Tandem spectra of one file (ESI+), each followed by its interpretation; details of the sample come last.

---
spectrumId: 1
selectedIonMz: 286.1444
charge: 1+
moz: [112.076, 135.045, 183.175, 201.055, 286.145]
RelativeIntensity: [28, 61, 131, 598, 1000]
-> Fragment formulas: 201.055 C12H9O3+, 135.045 C8H7O2+, 112.076 C6H10NO+. The ion is C17H20NO3+. Retention time: 3.8 min.

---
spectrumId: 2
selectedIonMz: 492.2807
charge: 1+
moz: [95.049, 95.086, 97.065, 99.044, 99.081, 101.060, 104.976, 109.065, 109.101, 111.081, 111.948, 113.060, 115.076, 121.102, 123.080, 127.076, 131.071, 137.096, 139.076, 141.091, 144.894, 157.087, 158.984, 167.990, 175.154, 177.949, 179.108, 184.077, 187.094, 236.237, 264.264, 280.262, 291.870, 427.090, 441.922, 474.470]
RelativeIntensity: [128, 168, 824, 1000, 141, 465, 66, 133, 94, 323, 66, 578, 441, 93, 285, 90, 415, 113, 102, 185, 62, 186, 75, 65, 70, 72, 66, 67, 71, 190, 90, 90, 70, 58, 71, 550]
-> Peaks explained: 113.060 C6H9O2+, 99.044 C5H7O2+, 97.065 C6H9O+. The ion is C23H42NO10+. Retention time: 5.1 min.

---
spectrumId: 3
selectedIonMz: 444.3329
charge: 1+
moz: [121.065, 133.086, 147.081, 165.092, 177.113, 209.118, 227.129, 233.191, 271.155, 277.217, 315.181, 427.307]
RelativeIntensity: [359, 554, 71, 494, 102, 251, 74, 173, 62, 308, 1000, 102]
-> The ion is C24H46NO6+. Likely class: Benzene and substituted derivatives. Retention time: 6.2 min.

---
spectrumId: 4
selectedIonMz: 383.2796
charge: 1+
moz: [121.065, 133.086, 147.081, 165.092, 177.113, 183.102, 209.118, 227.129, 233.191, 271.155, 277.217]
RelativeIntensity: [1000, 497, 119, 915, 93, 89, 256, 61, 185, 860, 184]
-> Main product ions: 165.092 C10H13O2+, 121.065 C8H9O+. The ion is C22H39O5+. Likely class: Benzene and substituted derivatives. Retention time: 6.3 min.

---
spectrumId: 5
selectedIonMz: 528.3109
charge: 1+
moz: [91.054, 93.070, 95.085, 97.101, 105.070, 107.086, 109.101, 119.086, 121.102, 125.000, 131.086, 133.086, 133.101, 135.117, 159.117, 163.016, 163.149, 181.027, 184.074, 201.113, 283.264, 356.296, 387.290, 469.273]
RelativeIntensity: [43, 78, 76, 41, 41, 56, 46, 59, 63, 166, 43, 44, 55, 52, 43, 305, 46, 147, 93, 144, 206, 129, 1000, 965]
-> The ion is C27H47NO7P+. Likely class: Glycerophospholipids. Retention time: 7.2 min.

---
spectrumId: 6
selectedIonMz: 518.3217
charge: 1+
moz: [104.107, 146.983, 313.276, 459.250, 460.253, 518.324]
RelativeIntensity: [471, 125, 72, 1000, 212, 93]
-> Assigned ions: 459.250 C21H41NaO7P+, 104.107 C5H14NO+. Lipid LPC 16:0 (C24H50NO7P, [M+Na]+); chains and positions are not fixed. Retention time: 7.5 min.

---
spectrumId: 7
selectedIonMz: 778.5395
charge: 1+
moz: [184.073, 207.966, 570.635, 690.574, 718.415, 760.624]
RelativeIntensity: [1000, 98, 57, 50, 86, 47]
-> Fragments are those of a phosphatidylcholine. Mass fits PC 36:6, C44H76NO8P, as [M+H]+. Sum composition; the individual chains are not resolved. Retention time: 16.1 min.

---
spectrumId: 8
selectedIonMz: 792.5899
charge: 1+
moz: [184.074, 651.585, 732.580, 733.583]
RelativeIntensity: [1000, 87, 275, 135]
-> Fragment formulas: 651.585 C41H80O3P+, 184.074 C5H15NO4P+. ether phosphatidylcholine; PC O-38:6; C46H82NO7P; [M+H]+. Retention time: 19.4 min.

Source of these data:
MS platform: LTQ Velos ETD
Run type: pooled QC
Method: LC-MS/MS lipidomics positive mode
Title: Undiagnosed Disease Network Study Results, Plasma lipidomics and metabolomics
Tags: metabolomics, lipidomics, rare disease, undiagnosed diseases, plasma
